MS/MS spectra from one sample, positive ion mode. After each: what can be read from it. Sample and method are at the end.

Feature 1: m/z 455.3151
strong (>30%): 111.0811 [C7H11O+] 123.0800 [C8H11O+] 391.2988 [C28H39O+]
medium (5-30%): 119.0849 [C9H11+] 121.1006 [C9H13+] 124.0844 145.1004 [C11H13+] 147.1165 [C11H15+] 157.1004 [C12H13+] 159.1163 [C12H15+] 161.1318 [C12H17+] 171.1158 [C13H15+] 173.1326 [C13H17+] 175.1472 [C13H19+] 185.1322 [C14H17+] 187.1466 191.1434 [C13H19O+] 199.1482 [C15H19+] 205.1568 409.3060 437.3045 [C29H41O3+] 455.3151 [C29H43O4+ precursor]
Assignment: The ion is C29H43O4+. Retention time: 6.3 min.

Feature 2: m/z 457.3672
strong (>30%): 95.0854 [C7H11+] 107.0854 [C8H11+] 109.1005 [C8H13+] 119.0854 [C9H11+] 121.1011 [C9H13+] 133.1009 [C10H13+] 135.1166 [C10H15+] 147.1157 [C11H15+] 149.1323 [C11H17+] 159.1162 [C12H15+] 161.1324 [C12H17+] 163.1476 [C12H19+] 173.1313 [C13H17+] 175.1478 [C13H19+] 177.1629 [C13H21+] 189.1638 [C14H21+] 201.1623 203.1790 [C15H23+] 219.1729 [C15H23O+] 227.1800 245.1897 [C17H25O+] 421.3466 [C30H45O+]
Assignment: The ion is C30H49O3+. Retention time: 6.5 min.
Candidates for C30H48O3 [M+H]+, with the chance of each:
  Soyasapogenol E, CC1(C)CC(=O)C2(C)CCC3(C)C(=CCC4C5(C)CCC(O)C(C)(CO)C5CCC43C)C2C1 0.06
  CC12COC(C1)C1(C)CCC3(C)C(=CCC4C5(C)CCC(O)C(C)(CO)C5CCC43C)C1C2 0.04
  CC1C(=O)CCC2C1(C)CCC1C2(C)CCC2(C)C3CC(C)(CO)CCC3(C=O)CCC12C 0.03
  none of these 0.87

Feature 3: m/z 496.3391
strong (>30%): 184.0725 [C5H15NO4P+]
medium (5-30%): 104.1067 [C5H14NO+] 124.9982 313.2734 [C19H37O3+] 496.3405 [C24H51NO7P+ precursor]
weak (<5%): 185.0777 478.3300
Assignment: lysophosphatidylcholine; LPC 16:0; C24H50NO7P; [M+H]+. The spectrum gives chain length, not branching or attachment site. Retention time: 6.5 min.

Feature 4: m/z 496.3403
strong (>30%): 184.0731 [C5H15NO4P+]
medium (5-30%): 104.1074 [C5H14NO+] 124.9998 [C2H6O4P+] 313.2704 496.3389 [C24H51NO7P+ precursor]
weak (<5%): 185.0748 478.3249
Assignment: Level 3: LPC 16:0 | C24H50NO7P | [M+H]+. Branching and the place of the chain on the backbone are not determined. Retention time: 6.6 min.

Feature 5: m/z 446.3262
strong (>30%): 164.0706 [C9H10NO2+] 173.0589 [C11H9O2+] 400.3201 [C26H42NO2+] 446.3247 [C27H44NO4+ precursor]
medium (5-30%): 123.0459 131.0490 [C9H7O+] 137.0601 [C8H9O2+] 147.0432 [C9H7O2+] 149.0588 [C9H9O2+] 151.0731 152.0713 161.0599 [C10H9O2+] 165.0557 175.0752 [C11H11O2+] 189.0884 193.0487 [C10H9O4+] 210.0747 [C10H12NO4+] 219.0654 [C12H11O4+] 266.2833 [C18H36N+] 383.2941 [C26H39O2+] 401.3222 402.3313
Assignment: The ion is C27H44NO4+. Retention time: 6.6 min.

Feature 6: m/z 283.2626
strong (>30%): 93.0701 [C7H9+] 95.0839 97.0645 [C6H9O+] 107.0854 [C8H11+] 109.1018 [C8H13+] 121.1008 [C9H13+] 135.1175 [C10H15+] 149.1330 [C11H17+]
medium (5-30%): 81.0699 [C6H9+] 91.0535 [C7H7+] 93.0895 105.0680 111.0821 122.1024 123.1179 125.0953 [C8H13O+] 150.1344 163.1485 164.1521 167.1420 [C11H19O+] 177.1637 191.1787
Assignment: The ion is C18H35O2+. Another ion of the same compound would help confirm this. Retention time: 7.1 min.

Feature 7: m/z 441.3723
strong (>30%): 95.0859 [C7H11+] 107.0854 [C8H11+] 109.1008 [C8H13+] 119.0854 [C9H11+] 121.1007 [C9H13+] 133.1007 [C10H13+] 135.1164 [C10H15+] 147.1167 [C11H15+] 149.1320 [C11H17+] 159.1165 [C12H15+] 161.1323 [C12H17+] 163.1477 [C12H19+] 173.1319 [C13H17+] 175.1476 [C13H19+] 177.1636 [C13H21+] 187.1473 [C14H19+] 189.1634 [C14H21+] 201.1635 [C15H21+] 203.1790 [C15H23+] 215.1790 [C16H23+] 229.1948 [C17H25+] 423.3612 [C30H47O+]
Assignment: [M+H]+ of Soyaspongenol C (C30H48O2); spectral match. CC1(C)C=CC2(C)CCC3(C)C(=CCC4C5(C)CCC(O)C(C)(CO)C5CCC43C)C2C1. Retention time: 7.3 min.

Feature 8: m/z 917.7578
strong (>30%): 423.3619 [C30H47O+] 441.3723 [C30H49O2+] 442.3753
medium (5-30%): 163.1472 [C12H19+] 175.1481 [C13H19+] 177.1634 [C13H21+] 189.1634 [C14H21+] 193.1579 [C13H21O+] 201.1634 [C15H21+] 203.1786 [C15H23+] 207.1743 [C14H23O+] 215.1787 [C16H23+] 217.1951 [C16H25+] 219.1740 [C15H23O+] 221.1897 [C15H25O+] 229.1956 233.1891 [C16H25O+] 247.2058 [C17H27O+] 383.3306 [C27H43O+] 405.3509 [C30H45+] 411.3613 [C29H47O+] 424.3653
Assignment: The ion is C60H101O6+. Retention time: 7.3 min.

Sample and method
Organism: Mus musculus
Instrument: impact
This injection: extract: methanol-water (1:1); health: healthy; method: C18 RP-UHPLC, Bruker Maxis Impact, positive ESI; material: caecum tissue
Title: SEED Grants - Intestinal FXR agonism protects against colon cancer via secondary metabolites communication
MassIVE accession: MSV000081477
